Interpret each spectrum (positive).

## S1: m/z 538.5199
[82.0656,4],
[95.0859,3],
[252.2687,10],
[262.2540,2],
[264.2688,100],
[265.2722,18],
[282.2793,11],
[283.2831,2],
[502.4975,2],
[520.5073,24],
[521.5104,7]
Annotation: ceramide; Cer 18:1;O2/16:0; C34H67NO3; [M+H]+. Eluted at 1331 s.
Peaks: m/z 252.2687 C17H34N+; m/z 264.2688 C18H34N+; m/z 282.2793 C18H36NO+; m/z 520.5073 C34H66NO2+ (H2O lost)

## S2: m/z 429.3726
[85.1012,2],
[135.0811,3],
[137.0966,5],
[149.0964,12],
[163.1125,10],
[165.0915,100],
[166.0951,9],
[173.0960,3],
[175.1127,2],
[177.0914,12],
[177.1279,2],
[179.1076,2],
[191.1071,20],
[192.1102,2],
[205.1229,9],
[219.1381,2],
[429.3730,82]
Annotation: Composition C29H49O2+; not identified further. Class: Prenol lipids. Eluted at 1211 s.
Peaks: m/z 137.0966 C9H13O+; m/z 149.0964 C10H13O+; m/z 163.1125 C11H15O+; m/z 165.0915 C10H13O2+; m/z 177.0914 C11H13O2+; m/z 191.1071 C12H15O2+; m/z 205.1229 C13H17O2+; m/z 429.3730 C29H49O2+ precursor
Candidates for C29H48O2 [M+H]+, with the chance of each: Cc1c(C)c2c(c(C)c1O)CCC(C)(C=CCC(C)CCCC(C)CCCC(C)C)O2 0.26; other 0.74

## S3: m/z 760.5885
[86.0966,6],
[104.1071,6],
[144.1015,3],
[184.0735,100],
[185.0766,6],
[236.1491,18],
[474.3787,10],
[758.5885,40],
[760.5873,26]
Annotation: PC 34:1, C42H82NO8P, [M+H]+; phosphatidylcholine by its class-specific fragments. Eluted at 1304 s.
Peaks: m/z 86.0966 C5H12N+; m/z 104.1071 C5H14NO+; m/z 236.1491 C10H22NO5+; m/z 760.5873 C42H83NO8P+ precursor

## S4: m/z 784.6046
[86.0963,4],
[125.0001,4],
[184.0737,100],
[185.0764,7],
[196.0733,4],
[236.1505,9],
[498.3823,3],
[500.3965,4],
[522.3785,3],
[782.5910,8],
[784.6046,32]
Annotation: Level 3: DGTS 38:6 | C48H81NO7 | [M+H]+. Eluted at 1307 s.
Peaks: m/z 236.1505 C10H22NO5+; m/z 784.6046 C48H82NO7+ precursor

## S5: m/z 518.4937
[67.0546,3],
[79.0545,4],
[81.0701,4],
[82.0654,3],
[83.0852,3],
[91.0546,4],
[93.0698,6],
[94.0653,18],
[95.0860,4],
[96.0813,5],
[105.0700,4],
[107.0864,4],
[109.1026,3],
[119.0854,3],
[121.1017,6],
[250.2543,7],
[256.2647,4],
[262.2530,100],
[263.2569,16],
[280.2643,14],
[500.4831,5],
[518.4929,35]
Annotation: Likely formula C34H65NO3 ([M+H-H2O]+, ion C34H64NO2+). Eluted at 1281 s.
Peaks: m/z 81.0701 C6H9+; m/z 93.0698 C7H9+; m/z 94.0653 C6H8N+; m/z 95.0860 C7H11+; m/z 96.0813 C6H10N+; m/z 105.0700 C8H9+; m/z 121.1017 C9H13+; m/z 250.2543 C17H32N+; m/z 262.2530 C18H32N+; m/z 280.2643 C18H34NO+; m/z 500.4831 C34H62NO+ (H2O lost); m/z 518.4929 C34H64NO2+ precursor

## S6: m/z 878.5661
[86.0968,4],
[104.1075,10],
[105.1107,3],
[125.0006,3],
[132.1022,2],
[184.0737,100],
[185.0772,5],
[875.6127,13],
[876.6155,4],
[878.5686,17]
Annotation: Lipid: PC 44:12 (C52H80NO8P, [M+H]+). Eluted at 1213 s.
Peaks: m/z 86.0968 C5H12N+; m/z 104.1075 C5H14NO+; m/z 878.5686 C52H81NO8P+ precursor

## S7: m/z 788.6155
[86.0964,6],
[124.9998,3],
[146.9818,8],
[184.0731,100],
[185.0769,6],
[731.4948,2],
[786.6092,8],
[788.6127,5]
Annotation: [M+H]+ of PC 36:1, C44H86NO8P. Eluted at 1425 s.
Peaks: m/z 86.0964 C5H12N+

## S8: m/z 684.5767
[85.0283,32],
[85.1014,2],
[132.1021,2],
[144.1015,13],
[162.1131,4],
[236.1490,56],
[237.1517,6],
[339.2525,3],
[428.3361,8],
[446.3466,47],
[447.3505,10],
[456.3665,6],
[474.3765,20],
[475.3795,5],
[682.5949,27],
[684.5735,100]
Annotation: [M+H]+ of DGTS 30:0, C40H77NO7 (rule-based lipid annotation). Eluted at 1412 s.
Peaks: m/z 85.0283 C4H5O2+; m/z 132.1021 C6H14NO2+; m/z 144.1015 C7H14NO2+; m/z 162.1131 C7H16NO3+; m/z 236.1490 C10H22NO5+; m/z 339.2525 C20H35O4+; m/z 428.3361 C24H46NO5+; m/z 446.3466 C24H48NO6+; m/z 456.3665 C26H50NO5+; m/z 474.3765 C26H52NO6+; m/z 684.5735 C40H78NO7+ precursor

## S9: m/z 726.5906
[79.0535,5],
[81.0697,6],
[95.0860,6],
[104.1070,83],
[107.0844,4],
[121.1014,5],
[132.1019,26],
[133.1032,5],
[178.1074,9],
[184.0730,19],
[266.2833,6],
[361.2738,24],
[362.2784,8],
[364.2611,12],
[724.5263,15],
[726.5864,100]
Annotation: Likely formula C42H79NO8 ([M+H]+, ion C42H80NO8+). Class: Glycerolipids. Eluted at 1337 s.
Peaks: m/z 79.0535 C6H7+; m/z 81.0697 C6H9+; m/z 95.0860 C7H11+; m/z 104.1070 C5H14NO+; m/z 121.1014 C9H13+; m/z 132.1019 C6H14NO2+; m/z 178.1074 C7H16NO4+; m/z 266.2833 C18H36N+; m/z 361.2738 C23H37O3+; m/z 364.2611 C22H36O4+•; m/z 726.5864 C42H80NO8+ precursor

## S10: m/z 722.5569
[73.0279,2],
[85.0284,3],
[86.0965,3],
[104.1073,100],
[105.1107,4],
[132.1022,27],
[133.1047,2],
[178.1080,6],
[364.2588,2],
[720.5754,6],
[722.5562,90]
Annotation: Likely formula C42H75NO8 ([M+H]+, ion C42H76NO8+). Class: Glycerolipids. Eluted at 1234 s.
Peaks: m/z 104.1073 C5H14NO+; m/z 132.1022 C6H14NO2+; m/z 178.1080 C7H16NO4+; m/z 722.5562 C42H76NO8+ precursor

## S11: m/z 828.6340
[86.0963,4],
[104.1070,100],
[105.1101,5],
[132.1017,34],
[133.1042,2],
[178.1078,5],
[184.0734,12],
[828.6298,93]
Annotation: Best ion formula, uncertain: C50H86NO8+. Eluted at 1364 s.
Peaks: m/z 104.1070 C5H14NO+; m/z 132.1017 C6H14NO2+; m/z 178.1078 C7H16NO4+; m/z 828.6298 C50H86NO8+ precursor

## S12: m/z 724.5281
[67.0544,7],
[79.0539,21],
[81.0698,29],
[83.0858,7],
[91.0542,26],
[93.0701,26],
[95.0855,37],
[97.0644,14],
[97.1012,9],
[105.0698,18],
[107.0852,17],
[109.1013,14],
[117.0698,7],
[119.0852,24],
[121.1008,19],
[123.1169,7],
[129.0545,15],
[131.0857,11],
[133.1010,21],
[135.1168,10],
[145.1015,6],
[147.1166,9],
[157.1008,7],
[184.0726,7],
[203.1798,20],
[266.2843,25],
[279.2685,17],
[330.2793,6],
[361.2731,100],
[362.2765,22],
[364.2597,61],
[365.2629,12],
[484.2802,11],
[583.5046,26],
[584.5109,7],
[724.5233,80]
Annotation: Composition C41H75NO7P+; not identified further. Class: Glycerophospholipids. Eluted at 1419 s.
Peaks: m/z 67.0544 C5H7+; m/z 79.0539 C6H7+; m/z 81.0698 C6H9+; m/z 83.0858 C6H11+; m/z 91.0542 C7H7+; m/z 93.0701 C7H9+; m/z 95.0855 C7H11+; m/z 97.0644 C6H9O+; m/z 97.1012 C7H13+; m/z 105.0698 C8H9+; m/z 107.0852 C8H11+; m/z 109.1013 C8H13+; m/z 117.0698 C9H9+; m/z 119.0852 C9H11+; m/z 121.1008 C9H13+; m/z 123.1169 C9H15+; m/z 129.0545 C6H9O3+; m/z 131.0857 C10H11+; m/z 133.1010 C10H13+; m/z 135.1168 C10H15+; m/z 145.1015 C11H13+; m/z 147.1166 C11H15+; m/z 157.1008 C12H13+; m/z 203.1798 C15H23+; m/z 266.2843 C18H36N+; m/z 279.2685 C19H35O+; m/z 330.2793 C22H36NO+; m/z 361.2731 C23H37O3+; m/z 364.2597 C18H39NO4P+; m/z 484.2802 C25H43NO6P+; m/z 724.5233 C41H75NO7P+ precursor

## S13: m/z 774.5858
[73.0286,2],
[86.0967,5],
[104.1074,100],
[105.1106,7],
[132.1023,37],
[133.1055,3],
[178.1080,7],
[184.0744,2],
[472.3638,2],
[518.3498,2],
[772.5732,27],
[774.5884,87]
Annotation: Best ion formula, uncertain: C46H80NO8+. Eluted at 1238 s.
Peaks: m/z 86.0967 C5H12N+; m/z 104.1074 C5H14NO+; m/z 132.1023 C6H14NO2+; m/z 178.1080 C7H16NO4+; m/z 774.5884 C46H80NO8+ precursor

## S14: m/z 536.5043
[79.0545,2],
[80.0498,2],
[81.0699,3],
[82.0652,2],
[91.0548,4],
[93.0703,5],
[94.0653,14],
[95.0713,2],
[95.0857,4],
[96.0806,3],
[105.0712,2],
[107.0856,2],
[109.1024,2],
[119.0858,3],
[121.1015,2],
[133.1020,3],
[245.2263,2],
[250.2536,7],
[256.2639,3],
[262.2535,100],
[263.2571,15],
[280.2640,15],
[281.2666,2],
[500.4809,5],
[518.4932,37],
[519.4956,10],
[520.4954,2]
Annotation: Likely formula C34H65NO3 ([M+H]+, ion C34H66NO3+). Class: Sphingolipids. Eluted at 1277 s.
Peaks: m/z 91.0548 C7H7+; m/z 93.0703 C7H9+; m/z 94.0653 C6H8N+; m/z 95.0857 C7H11+; m/z 250.2536 C17H32N+; m/z 262.2535 C18H32N+; m/z 280.2640 C18H34NO+; m/z 500.4809 C34H62NO+ (2 H2O lost); m/z 518.4932 C34H64NO2+ (H2O lost)

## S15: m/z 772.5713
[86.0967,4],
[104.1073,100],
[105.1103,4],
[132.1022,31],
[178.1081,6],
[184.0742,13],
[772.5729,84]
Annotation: Best ion formula, uncertain: C46H78NO8+. Eluted at 1235 s.
Peaks: m/z 104.1073 C5H14NO+; m/z 132.1022 C6H14NO2+; m/z 178.1081 C7H16NO4+; m/z 772.5729 C46H78NO8+ precursor

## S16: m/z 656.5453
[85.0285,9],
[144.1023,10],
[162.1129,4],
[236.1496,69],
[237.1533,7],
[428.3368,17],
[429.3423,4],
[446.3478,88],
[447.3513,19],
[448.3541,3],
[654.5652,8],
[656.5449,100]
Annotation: Fragments are those of a DGTS or DGTA betaine lipid. Mass fits DGTS 28:0, C38H73NO7, as [M+H]+. Eluted at 1305 s.
Peaks: m/z 85.0285 C4H5O2+; m/z 144.1023 C7H14NO2+; m/z 162.1129 C7H16NO3+; m/z 236.1496 C10H22NO5+; m/z 428.3368 C24H46NO5+; m/z 446.3478 C24H48NO6+; m/z 656.5449 C38H74NO7+ precursor

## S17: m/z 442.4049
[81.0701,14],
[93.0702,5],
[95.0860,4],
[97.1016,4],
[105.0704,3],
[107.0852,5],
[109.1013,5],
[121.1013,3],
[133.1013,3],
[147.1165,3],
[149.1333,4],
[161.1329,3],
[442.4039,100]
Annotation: Best ion formula, uncertain: C30H52NO+. Eluted at 1329 s.
Peaks: m/z 81.0701 C6H9+; m/z 93.0702 C7H9+; m/z 95.0860 C7H11+; m/z 97.1016 C7H13+; m/z 105.0704 C8H9+; m/z 107.0852 C8H11+; m/z 109.1013 C8H13+; m/z 121.1013 C9H13+; m/z 133.1013 C10H13+; m/z 147.1165 C11H15+; m/z 149.1333 C11H17+; m/z 161.1329 C12H17+; m/z 442.4039 C30H52NO+ precursor

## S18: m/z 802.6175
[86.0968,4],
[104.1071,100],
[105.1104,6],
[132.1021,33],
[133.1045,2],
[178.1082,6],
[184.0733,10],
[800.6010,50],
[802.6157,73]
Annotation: Likely formula C48H83NO8 ([M+H]+, ion C48H84NO8+). Class: Glycerolipids. Eluted at 1335 s.
Peaks: m/z 86.0968 C5H12N+; m/z 104.1071 C5H14NO+; m/z 132.1021 C6H14NO2+; m/z 178.1082 C7H16NO4+; m/z 802.6157 C48H84NO8+ precursor

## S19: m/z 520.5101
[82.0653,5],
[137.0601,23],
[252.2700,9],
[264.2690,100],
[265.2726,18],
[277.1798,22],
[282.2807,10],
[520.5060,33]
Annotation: Composition C34H66NO2+; not identified further. Class: Sphingolipids. Eluted at 1330 s.
Peaks: m/z 82.0653 C5H8N+; m/z 137.0601 C8H9O2+; m/z 252.2700 C17H34N+; m/z 264.2690 C18H34N+; m/z 282.2807 C18H36NO+; m/z 520.5060 C34H66NO2+ precursor

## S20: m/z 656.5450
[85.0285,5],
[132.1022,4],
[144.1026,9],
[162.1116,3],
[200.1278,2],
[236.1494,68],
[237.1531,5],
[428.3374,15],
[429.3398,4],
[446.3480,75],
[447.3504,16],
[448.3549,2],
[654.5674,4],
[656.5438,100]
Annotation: DGTS or DGTA betaine lipid; DGTS 28:0; C38H73NO7; [M+H]+. Eluted at 1335 s.
Peaks: m/z 85.0285 C4H5O2+; m/z 132.1022 C6H14NO2+; m/z 144.1026 C7H14NO2+; m/z 162.1116 C7H16NO3+; m/z 236.1494 C10H22NO5+; m/z 428.3374 C24H46NO5+; m/z 446.3480 C24H48NO6+; m/z 656.5438 C38H74NO7+ precursor

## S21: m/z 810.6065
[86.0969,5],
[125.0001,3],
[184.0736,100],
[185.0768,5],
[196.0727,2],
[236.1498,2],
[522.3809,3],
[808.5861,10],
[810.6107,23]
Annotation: Likely formula C46H84NO8P ([M+H]+, ion C46H85NO8P+). Class: Glycerophospholipids. Eluted at 1342 s.
Peaks: m/z 86.0969 C5H12N+; m/z 810.6107 C46H85NO8P+ precursor

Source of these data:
Organism or sample type: Orbicella faveolata
Instrument: impact II
Preparation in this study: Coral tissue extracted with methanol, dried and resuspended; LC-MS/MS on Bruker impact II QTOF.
Treatment: amoxicillin
Time: Winter
Material: coral tissue extract
Setting: ECA
Health: healthy (SCTLD absent)
Title: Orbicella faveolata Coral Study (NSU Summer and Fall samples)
